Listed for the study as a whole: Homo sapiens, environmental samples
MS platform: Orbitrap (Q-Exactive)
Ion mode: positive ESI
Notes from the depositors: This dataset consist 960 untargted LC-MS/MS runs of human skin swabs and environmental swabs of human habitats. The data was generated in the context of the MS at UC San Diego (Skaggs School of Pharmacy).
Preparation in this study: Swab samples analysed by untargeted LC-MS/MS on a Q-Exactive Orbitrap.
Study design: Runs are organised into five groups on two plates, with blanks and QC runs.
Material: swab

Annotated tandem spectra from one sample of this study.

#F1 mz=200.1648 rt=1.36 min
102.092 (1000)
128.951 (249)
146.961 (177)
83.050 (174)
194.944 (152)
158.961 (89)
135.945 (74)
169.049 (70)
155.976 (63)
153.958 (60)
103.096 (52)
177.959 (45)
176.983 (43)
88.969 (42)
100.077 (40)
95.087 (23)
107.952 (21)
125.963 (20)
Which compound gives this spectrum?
Ion formula C11H22NO2+; adduct and structure open. (p = 0.93).
Peak assignments: 83.050: C5H7O+ loss of C6H15NO

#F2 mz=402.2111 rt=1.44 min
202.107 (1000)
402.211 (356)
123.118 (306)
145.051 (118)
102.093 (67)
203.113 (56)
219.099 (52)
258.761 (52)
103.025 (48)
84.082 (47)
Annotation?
Unknown.

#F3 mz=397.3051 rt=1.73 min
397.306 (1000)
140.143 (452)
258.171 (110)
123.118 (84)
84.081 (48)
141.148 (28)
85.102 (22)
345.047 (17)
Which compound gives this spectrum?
Likely formula C22H40N2O4 ([M+H]+, ion C22H41N2O4+). (p = 0.97).
Chance of each structure for C22H40N2O4 [M+H]+: 43% bis(2,2,6,6-tetramethylpiperidin-4-yl) butanedioate, CC1(C)CC(OC(=O)CCC(=O)OC2CC(C)(C)NC(C)(C)C2)CC(C)(C)N1; 13% CC(C(=O)OC1CC(C)(C)NC(C)(C)C1)C(=O)OC1CC(C)(C)NC(C)(C)C1; 7% bis(3,3,5,5-tetramethylpiperidin-4-yl) butanedioate, CC1(C)CNCC(C)(C)C1OC(=O)CCC(=O)OC1C(C)(C)CNCC1(C)C; 6% CC1(C)CC(OC(=O)C(CC(=O)O)C2CC(C)(C)NC(C)(C)C2)CC(C)(C)N1; 31% other
Peak assignments: 84.081: C5H10N+; 85.102: C6H13+; 123.118: C9H15+; 140.143: C9H18N+; 258.171: C13H24NO4+ loss of C9H17N; 397.306: precursor

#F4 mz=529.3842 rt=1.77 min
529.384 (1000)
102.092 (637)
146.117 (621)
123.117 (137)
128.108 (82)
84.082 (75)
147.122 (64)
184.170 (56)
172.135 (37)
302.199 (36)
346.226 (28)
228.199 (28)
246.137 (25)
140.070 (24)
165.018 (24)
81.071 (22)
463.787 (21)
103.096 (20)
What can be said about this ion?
Likely formula C28H52N2O7 ([M+H]+, ion C28H53N2O7+). (p = 0.93).
Peak assignments: 84.082: C5H10N+; 102.092: C5H12NO+; 123.117: C9H15+; 146.117: C7H16NO2+; 184.170: C11H22NO+; 529.384: precursor

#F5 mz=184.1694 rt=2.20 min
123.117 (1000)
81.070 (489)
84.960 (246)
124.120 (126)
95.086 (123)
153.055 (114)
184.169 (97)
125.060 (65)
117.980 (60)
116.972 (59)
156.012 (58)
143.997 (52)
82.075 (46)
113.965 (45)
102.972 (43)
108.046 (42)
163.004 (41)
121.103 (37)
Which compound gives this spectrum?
Ion formula C11H22NO+; adduct and structure open. (p = 0.98).
Peak assignments: 81.070: C6H9+ loss of C5H13NO; 95.086: C7H11+ loss of C4H11NO; 123.117: C9H15+ loss of C2H7NO; 184.169: precursor

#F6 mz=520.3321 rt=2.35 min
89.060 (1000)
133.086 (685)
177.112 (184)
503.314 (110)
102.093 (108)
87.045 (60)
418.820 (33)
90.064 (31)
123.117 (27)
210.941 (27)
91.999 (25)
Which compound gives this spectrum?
Ion formula C22H50NO12+; adduct and structure open. Class: Organooxygen compounds. (p = 0.98).
Peak assignments: 87.045: C4H7O2+; 89.060: C4H9O2+; 133.086: C6H13O3+; 177.112: C8H17O4+

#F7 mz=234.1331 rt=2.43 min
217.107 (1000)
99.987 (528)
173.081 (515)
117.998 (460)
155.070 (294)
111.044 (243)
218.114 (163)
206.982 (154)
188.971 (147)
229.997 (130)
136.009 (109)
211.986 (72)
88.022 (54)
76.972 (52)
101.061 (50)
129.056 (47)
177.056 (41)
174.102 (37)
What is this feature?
Ion formula C10H20NO5+; adduct and structure open. (p = 0.91).
Peak assignments: 101.061: C5H9O2+ loss of C5H11NO3; 111.044: C6H7O2+ loss of C4H13NO3; 155.070: C8H11O3+ loss of C2H9NO2; 173.081: C8H13O4+ loss of C2H7NO; 217.107: C10H17O5+ loss of NH3

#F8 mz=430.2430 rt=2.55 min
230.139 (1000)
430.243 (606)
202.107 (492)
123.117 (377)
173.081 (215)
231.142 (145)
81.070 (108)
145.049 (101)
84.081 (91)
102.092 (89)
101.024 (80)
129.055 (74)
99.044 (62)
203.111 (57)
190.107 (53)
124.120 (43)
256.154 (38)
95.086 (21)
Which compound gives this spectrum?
Likely formula C21H35NO8 ([M+H]+, ion C21H36NO8+). (p = 0.93).
Chance of each structure for C21H35NO8 [M+H]+: 20% CCOC(=O)CCC(=O)OCCN1C(C)(C)CC(OC(=O)CCC(=O)O)CC1(C)C (in silico); 80% other
Peak assignments: 81.070: C6H9+; 84.081: C5H10N+; 99.044: C5H7O2+; 101.024: C4H5O3+; 102.092: C5H12NO+; 123.117: C9H15+; 129.055: C6H9O3+; 145.049: C6H9O4+; 173.081: C8H13O4+; 190.107: C8H16NO4+; 202.107: C9H16NO4+; 230.139: C11H20NO4+; 430.243: precursor
